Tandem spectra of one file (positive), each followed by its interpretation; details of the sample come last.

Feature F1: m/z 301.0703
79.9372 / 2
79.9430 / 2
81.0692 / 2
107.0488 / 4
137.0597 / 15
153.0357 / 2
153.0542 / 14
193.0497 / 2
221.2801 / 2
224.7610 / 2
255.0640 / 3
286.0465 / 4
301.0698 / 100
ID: The ion is C16H13O6+. Retention 10.3 min.
Annotated peaks: 107.0488 C7H7O+; 137.0597 C8H9O2+; 153.0542 C8H9O3+; 193.0497 C10H9O4+; 255.0640 C15H11O4+ (loss of CH2O2); 286.0465 C15H10O6+•; 301.0698 C16H13O6+ (precursor)

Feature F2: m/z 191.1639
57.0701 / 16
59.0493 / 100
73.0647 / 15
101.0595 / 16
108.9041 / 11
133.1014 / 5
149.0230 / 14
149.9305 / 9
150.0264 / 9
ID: C10H23O3+; most likely C10H22O3 as [M+H]+. No structure assigned. Likely class: Organooxygen compounds. Retention 10.3 min.
Candidates for C10H22O3 [M+H]+, with the chance of each: 1-(1-butoxypropan-2-yloxy)propan-2-ol, CCCCOCC(C)OCC(C)O (0.17); 3-(3-butoxypropoxy)propan-1-ol, CCCCOCCCOCCCO (in silico) (0.03); none of these (0.80)
Annotated peaks: 57.0701 C4H9+; 59.0493 C3H7O+; 73.0647 C4H9O+; 101.0595 C5H9O2+ (loss of C5H14O)

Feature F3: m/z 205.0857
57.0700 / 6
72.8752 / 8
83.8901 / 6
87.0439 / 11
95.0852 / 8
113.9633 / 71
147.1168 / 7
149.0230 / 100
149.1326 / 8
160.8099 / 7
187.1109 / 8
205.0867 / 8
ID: The ion is C12H13O3+. Retention 10.4 min.
Candidates for C12H14O4 [M+H-H2O]+, with the chance of each: Diethyl phthalate, CCOC(=O)c1ccccc1C(=O)OCC (0.29); Monobutyl phthalate, CCCCOC(=O)c1ccccc1C(=O)O (0.10); none of these (0.61)
Annotated peaks: 57.0700 C4H9+; 87.0439 C4H7O2+; 149.0230 C8H5O3+ (loss of C4H8); 205.0867 C12H13O3+ (precursor)

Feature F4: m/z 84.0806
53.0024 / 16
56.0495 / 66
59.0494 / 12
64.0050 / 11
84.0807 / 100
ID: The ion is C5H10N+. Retention 10.4 min.
Candidates for C5H11NO [M+H-H2O]+, with the chance of each: Isovaleramide, CC(C)CC(N)=O (0.12); N-Isobutylformamide, CC(C)CNC=O (0.05); Pentanamide, CCCCC(N)=O (0.03); none of these (0.80)
Annotated peaks: 56.0495 C3H6N+ (loss of C2H4); 84.0807 C5H10N+ (precursor)

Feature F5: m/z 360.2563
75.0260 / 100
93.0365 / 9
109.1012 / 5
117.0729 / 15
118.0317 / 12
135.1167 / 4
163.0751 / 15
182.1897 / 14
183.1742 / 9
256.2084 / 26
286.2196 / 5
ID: Best ion formula, uncertain: C19H38NO3S+. Another ion of the same compound would help confirm this. Retention 10.5 min.
Annotated peaks: 75.0260 C3H7S+; 93.0365 C3H9OS+; 109.1012 C8H13+; 117.0729 C6H13S+; 118.0317 C4H8NOS+; 135.1167 C10H15+; 163.0751 C10H11O2+; 182.1897 C12H24N+; 183.1742 C12H23O+; 256.2084 C15H30NS+; 286.2196 C16H32NOS+ (loss of C3H6O2)

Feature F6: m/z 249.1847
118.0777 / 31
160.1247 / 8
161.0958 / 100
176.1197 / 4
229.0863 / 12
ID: The ion is C16H25O2+. May be an in-source fragment. Retention 10.5 min.
Annotated peaks: 118.0777 C9H10+•; 161.0958 C11H13O+ (loss of C5H12O)

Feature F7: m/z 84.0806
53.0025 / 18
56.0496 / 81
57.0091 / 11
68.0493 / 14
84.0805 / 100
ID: The ion is C5H10N+. Retention 10.6 min.
Candidates for C5H11NO [M+H-H2O]+, with the chance of each: N-Butylformamide, CCCCNC=O (0.28); Isovaleramide, CC(C)CC(N)=O (0.10); N-Isobutylformamide, CC(C)CNC=O (0.06); N-propylacetamide, CCCNC(C)=O (0.05); Pentanamide, CCCCC(N)=O (0.05); none of these (0.46)
Annotated peaks: 56.0496 C3H6N+ (loss of C2H4); 68.0493 C4H6N+ (loss of CH4); 84.0805 C5H10N+ (precursor)

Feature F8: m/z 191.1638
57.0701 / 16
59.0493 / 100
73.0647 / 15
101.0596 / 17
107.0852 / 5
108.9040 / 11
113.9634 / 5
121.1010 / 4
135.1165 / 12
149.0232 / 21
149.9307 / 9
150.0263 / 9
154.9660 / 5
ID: C10H23O3+; most likely C10H22O3 as [M+H]+. No structure assigned. Likely class: Organooxygen compounds. Retention 10.6 min.
Candidates for C10H22O3 [M+H]+, with the chance of each: 1-(1-butoxypropan-2-yloxy)propan-2-ol, CCCCOCC(C)OCC(C)O (0.17); 3-(3-butoxypropoxy)propan-1-ol, CCCCOCCCOCCCO (in silico) (0.03); none of these (0.80)
Annotated peaks: 57.0701 C4H9+; 59.0493 C3H7O+; 73.0647 C4H9O+; 101.0596 C5H9O2+ (loss of C5H14O); 107.0852 C8H11+ (loss of C2H12O3); 121.1010 C9H13+ (loss of CH10O3)

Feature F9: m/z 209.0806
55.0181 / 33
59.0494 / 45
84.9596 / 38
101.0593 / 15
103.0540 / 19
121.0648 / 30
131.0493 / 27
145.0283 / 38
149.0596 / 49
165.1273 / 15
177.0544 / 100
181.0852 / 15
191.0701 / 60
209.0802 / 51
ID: The ion is C11H13O4+. Retention 10.6 min.
Candidates for C11H12O4 [M+H]+, with the chance of each: Sinapaldehyde, COc1cc(C=CC=O)cc(OC)c1O (0.19); Methyl ferulate, COC(=O)C=Cc1ccc(O)c(OC)c1 (0.06); none of these (0.75)
Annotated peaks: 55.0181 C3H3O+; 59.0494 C3H7O+; 101.0593 C5H9O2+; 103.0540 C8H7+; 121.0648 C8H9O+ (loss of C3H4O3); 131.0493 C9H7O+ (loss of C2H6O3); 145.0283 C9H5O2+ (loss of C2H8O2); 149.0596 C9H9O2+ (loss of C2H4O2); 177.0544 C10H9O3+ (loss of CH4O); 181.0852 C10H13O3+ (loss of CO); 191.0701 C11H11O3+ (loss of H2O); 209.0802 C11H13O4+ (precursor)

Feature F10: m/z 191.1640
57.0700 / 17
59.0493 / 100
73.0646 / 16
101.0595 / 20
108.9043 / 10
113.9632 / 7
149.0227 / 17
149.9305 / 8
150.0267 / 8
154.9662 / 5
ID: C10H23O3+; most likely C10H22O3 as [M+H]+. No structure assigned. Retention 10.8 min.
Candidates for C10H22O3 [M+H]+, with the chance of each: 1-(1-butoxypropan-2-yloxy)propan-2-ol, CCCCOCC(C)OCC(C)O (0.17); 3-(3-butoxypropoxy)propan-1-ol, CCCCOCCCOCCCO (in silico) (0.03); none of these (0.80)
Annotated peaks: 57.0700 C4H9+; 59.0493 C3H7O+; 73.0646 C4H9O+; 101.0595 C5H9O2+ (loss of C5H14O)

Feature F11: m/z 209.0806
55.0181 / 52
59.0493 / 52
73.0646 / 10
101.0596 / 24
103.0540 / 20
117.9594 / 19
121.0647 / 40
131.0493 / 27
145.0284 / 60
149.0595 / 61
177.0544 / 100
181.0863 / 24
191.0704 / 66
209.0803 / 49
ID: Level 3: C11H12O4 | [M+H]+ | Sinapaldehyde or isomer | COc1cc(C=CC=O)cc(OC)c1O. Retention 10.8 min.
Annotated peaks: 55.0181 C3H3O+; 103.0540 C8H7+; 121.0647 C8H9O+ (loss of C3H4O3); 131.0493 C9H7O+ (loss of C2H6O3); 145.0284 C9H5O2+ (loss of C2H8O2); 149.0595 C9H9O2+ (loss of C2H4O2); 177.0544 C10H9O3+ (loss of CH4O); 191.0704 C11H11O3+ (loss of H2O); 209.0803 C11H13O4+ (precursor)

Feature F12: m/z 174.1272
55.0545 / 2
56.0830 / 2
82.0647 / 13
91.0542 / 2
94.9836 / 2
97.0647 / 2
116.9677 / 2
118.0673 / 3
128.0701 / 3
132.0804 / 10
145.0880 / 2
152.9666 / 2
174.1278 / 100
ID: The ion is C12H16N+. Retention 10.8 min.
Annotated peaks: 55.0545 C4H7+; 82.0647 C5H8N+ (loss of C7H8); 91.0542 C7H7+ (loss of C5H9N); 132.0804 C9H10N+ (loss of C3H6); 145.0880 C10H11N+•; 174.1278 C12H16N+ (precursor)

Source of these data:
The study covers: Aspergillaceae sp., Meruliaceae sp.
MS platform: Q Exactive Plus
Run details: extract: 50/50 methanol/water; material: unwetted wood shavings
Study: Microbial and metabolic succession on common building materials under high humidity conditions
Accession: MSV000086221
